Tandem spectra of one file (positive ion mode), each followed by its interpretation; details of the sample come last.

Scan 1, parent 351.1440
164.0706 [18] | 168.0478 [25] | 171.1168 [16] [C13H15+] | 199.1117 [17] [C14H15O+] | 202.0777 [34] | 203.1066 [18] [C13H15O2+] | 217.1223 [18] [C14H17O2+] | 227.1067 [18] [C15H15O2+] | 241.1223 [21] [C16H17O2+] | 245.1172 [26] [C15H17O3+] | 259.1328 [30] [C16H19O3+] | 269.1171 [17] [C17H17O3+] | 273.1125 [23] [C16H17O4+] | 287.1279 [41] [C17H19O4+] | 287.1641 [27] | 291.1231 [18] [C16H19O5+] | 305.1385 [37] [C17H21O5+] | 315.1228 [23] [C18H19O5+] | 315.1591 [26] | 333.1335 [47] [C18H21O6+] | 333.1697 [34] | 351.1429 [100] [C18H23O7+ (precursor)]
C18H23O7+; most likely C18H22O7 as [M+H]+. No structure assigned. Observed at 324 s.

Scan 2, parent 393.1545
109.0648 [13] [C7H9O+] | 114.0913 [20] | 131.1178 [35] | 202.0777 [34] | 241.1223 [14] [C16H17O2+] | 255.1379 [16] [C17H19O2+] | 269.1174 [14] [C17H17O3+] | 283.1330 [14] [C18H19O3+] | 287.1277 [18] [C17H19O4+] | 301.1435 [14] [C18H21O4+] | 311.1278 [16] [C19H19O4+] | 311.1645 [13] | 315.1229 [15] [C18H19O5+] | 315.1592 [13] [C19H23O4+] | 329.1385 [29] [C19H21O5+] | 329.1749 [19] | 347.1490 [24] [C19H23O6+] | 357.1334 [20] [C20H21O6+] | 357.1697 [16] | 375.1439 [39] [C20H23O7+] | 375.1799 [27] | 393.1532 [100] [C20H25O8+ (precursor)]
The ion is C20H25O8+. Observed at 325 s.

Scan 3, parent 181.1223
43.0178 [11] [C2H3O+] | 69.0335 [11] [C4H5O+] | 93.0699 [30] [C7H9+] | 95.0855 [16] [C7H11+] | 105.0698 [10] [C8H9+] | 107.0855 [44] [C8H11+] | 109.0648 [50] [C7H9O+] | 111.0804 [11] [C7H11O+] | 119.0855 [10] [C9H11+] | 121.0648 [21] [C8H9O+] | 121.1011 [100] | 123.0804 [92] | 125.0596 [10] [C7H9O2+] | 135.0804 [25] [C9H11O+] | 135.1168 [34] [C10H15+] | 139.0753 [19] [C8H11O2+] | 139.1117 [10] [C9H15O+] | 145.1012 [15] [C11H13+] | 153.0910 [15] [C9H13O2+] | 163.0753 [17] | 163.1117 [58] [C11H15O+] | 181.1223 [95] [C11H17O2+ (precursor)]
The ion is C11H17O2+. Observed at 326 s.

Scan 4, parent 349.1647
171.1168 [16] [C13H15+] | 187.1117 [17] [C13H15O+] | 202.0777 [31] | 215.1066 [18] [C14H15O2+] | 225.1274 [15] [C16H17O+] | 229.1222 [20] [C15H17O2+] | 243.1015 [16] [C15H15O3+] | 243.1378 [27] [C16H19O2+] | 257.1172 [20] [C16H17O3+] | 257.1536 [26] [C17H21O2+] | 267.1379 [16] [C18H19O2+] | 271.1328 [23] [C17H19O3+] | 285.1122 [17] [C17H17O4+] | 285.1486 [40] [C18H21O3+] | 289.1434 [23] [C17H21O4+] | 303.1230 [24] [C17H19O5+] | 303.1591 [42] [C18H23O4+] | 313.1436 [28] [C19H21O4+] | 317.0944 [23] | 331.1181 [24] | 331.1541 [57] [C19H23O5+] | 349.1639 [100] [C19H25O6+ (precursor)]
The ion is C19H25O6+. Observed at 326 s.

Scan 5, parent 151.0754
67.0543 [2] | 79.0542 [4] | 81.0699 [3] | 91.0542 [1] | 93.0699 [2] | 95.0491 [1] | 95.0855 [9] [C7H11+] | 105.0698 [26] [C8H9+] | 107.0855 [2] | 109.0647 [1] | 123.0804 [100] | 124.0837 [1] | 133.0648 [5] [C9H9O+] | 151.0753 [18] [C9H11O2+ (precursor)]
The ion is C9H11O2+. Observed at 327 s.

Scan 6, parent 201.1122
79.0543 [4] | 81.0699 [6] [C6H9+] | 95.0855 [13] [C7H11+] | 105.0698 [15] [C8H9+] | 123.0804 [82] | 133.0648 [7] [C9H9O+] | 141.0910 [3] | 151.0753 [100] [C9H11O2+] | 155.1067 [1] | 169.0859 [3] | 183.1016 [9] [C10H15O3+] | 187.0965 [3] | 201.1122 [1] [C10H17O4+ (precursor)]
The ion is C10H17O4+. Observed at 327 s.

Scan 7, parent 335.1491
109.0648 [14] [C7H9O+] | 123.0804 [15] | 173.0961 [13] [C12H13O+] | 187.1117 [17] [C13H15O+] | 201.1275 [15] [C14H17O+] | 202.0777 [27] | 211.1117 [13] [C15H15O+] | 215.1067 [21] [C14H15O2+] | 229.1223 [26] [C15H17O2+] | 243.1380 [27] [C16H19O2+] | 247.1328 [13] [C15H19O3+] | 257.1173 [24] [C16H17O3+] | 261.1486 [13] [C16H21O3+] | 271.1329 [35] [C17H19O3+] | 271.1692 [14] | 275.1279 [19] [C16H19O4+] | 289.1435 [42] [C17H21O4+] | 299.1278 [20] [C18H19O4+] | 299.1642 [15] | 317.1386 [46] [C18H21O5+] | 317.1752 [18] | 335.1483 [100] [C18H23O6+ (precursor)]
The ion is C18H23O6+. Observed at 327 s.

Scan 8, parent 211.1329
57.0335 [22] [C3H5O+] | 81.0699 [17] [C6H9+] | 83.0491 [11] [C5H7O+] | 93.0698 [16] [C7H9+] | 95.0491 [10] [C6H7O+] | 95.0855 [13] [C7H11+] | 105.0698 [12] [C8H9+] | 107.0855 [27] [C8H11+] | 109.0647 [12] [C7H9O+] | 111.0440 [13] [C6H7O2+] | 111.0804 [25] [C7H11O+] | 113.0596 [10] [C6H9O2+] | 123.1168 [10] | 133.1011 [11] [C10H13+] | 147.1168 [38] [C11H15+] | 151.1117 [22] [C10H15O+] | 165.1274 [44] [C11H17O+] | 175.1117 [11] [C12H15O+] | 183.1379 [68] [C11H19O2+] | 193.1223 [21] [C12H17O2+] | 202.0777 [15] | 211.1328 [100] [C12H19O3+ (precursor)]
The ion is C12H19O3+. Observed at 328 s.

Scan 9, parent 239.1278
85.0284 [11] [C4H5O2+] | 97.0648 [13] [C6H9O+] | 107.0491 [100] [C7H7O+] | 109.0648 [70] [C7H9O+] | 109.1011 [11] [C8H13+] | 113.0597 [13] [C6H9O2+] | 123.0440 [12] [C7H7O2+] | 123.0804 [15] | 133.1012 [14] [C10H13+] | 151.0390 [13] [C8H7O3+] | 161.0961 [18] [C11H13O+] | 165.0910 [95] [C10H13O2+] | 167.0703 [100] [C9H11O3+] | 175.1118 [14] [C12H15O+] | 179.1067 [28] [C11H15O2+] | 181.0860 [16] [C10H13O3+] | 193.1223 [40] [C12H17O2+] | 202.0777 [23] | 203.1067 [14] [C13H15O2+] | 221.1173 [28] [C13H17O3+] | 221.2011 [11] | 239.1278 [37] [C13H19O4+ (precursor)]
C13H19O4+; most likely C13H18O4 as [M+H]+. No structure assigned. Observed at 328 s.

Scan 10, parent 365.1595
107.0855 [16] [C8H11+] | 123.0804 [16] | 135.0804 [15] [C9H11O+] | 202.0777 [45] | 213.1273 [16] [C15H17O+] | 231.1380 [15] [C15H19O2+] | 241.1222 [20] [C16H17O2+] | 245.1172 [17] [C15H17O3+] | 255.1380 [18] [C17H19O2+] | 259.1329 [22] [C16H19O3+] | 273.1123 [16] [C16H17O4+] | 273.1485 [27] [C17H21O3+] | 283.1328 [20] [C18H19O3+] | 287.1278 [22] [C17H19O4+] | 301.1435 [43] [C18H21O4+] | 305.1385 [21] [C17H21O5+] | 319.1541 [41] [C18H23O5+] | 329.1385 [26] [C19H21O5+] | 329.1748 [15] | 347.1491 [43] [C19H23O6+] | 347.1856 [20] | 365.1586 [100] [C19H25O7+ (precursor)]
C19H25O7+; most likely C19H24O7 as [M+H]+. No structure assigned. Observed at 328 s.

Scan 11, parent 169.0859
43.0178 [10] [C2H3O+] | 67.0542 [3] | 79.0542 [13] [C6H7+] | 81.0699 [43] [C6H9+] | 95.0491 [3] | 95.0855 [43] [C7H11+] | 97.0648 [3] | 99.0804 [4] [C6H11O+] | 105.0698 [10] [C8H9+] | 109.0647 [75] [C7H9O+] | 109.1011 [15] | 111.0440 [8] [C6H7O2+] | 113.0597 [4] | 123.0804 [100] | 123.1168 [5] | 125.0597 [6] [C7H9O2+] | 127.0753 [6] [C7H11O2+] | 137.0597 [3] | 141.0910 [13] [C8H13O2+] | 151.0753 [24] [C9H11O2+] | 151.1117 [7] | 169.0859 [38] [C9H13O3+ (precursor)]
The ion is C9H13O3+. Observed at 329 s.

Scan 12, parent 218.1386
79.0542 [2] | 81.0699 [3] | 95.0855 [4] [C7H11+] | 105.0698 [6] [C8H9+] | 123.0804 [40] | 133.0647 [3] | 141.0910 [5] [C8H13O2+] | 151.0753 [100] [C9H11O2+] | 155.1067 [1] | 169.0859 [7] [C9H13O3+] | 183.1015 [32] [C10H15O3+] | 187.0964 [8] [C9H15O4+] | 201.1121 [19] [C10H17O4+] | 202.0777 [2]
The ion is C10H20NO4+. Observed at 329 s.

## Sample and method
Instrument: Orbitrap Exploris 120
Preparation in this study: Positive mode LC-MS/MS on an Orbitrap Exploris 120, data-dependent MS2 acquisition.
Sample: method: positive mode, MS2, Orbitrap Exploris 120; material: algal extract mixed with marine dissolved organic matter
Project: DOM Interlab LCMS Study - Lab 19
Tags: Marine DOM, Algal Extract, Interlab LCMS Study
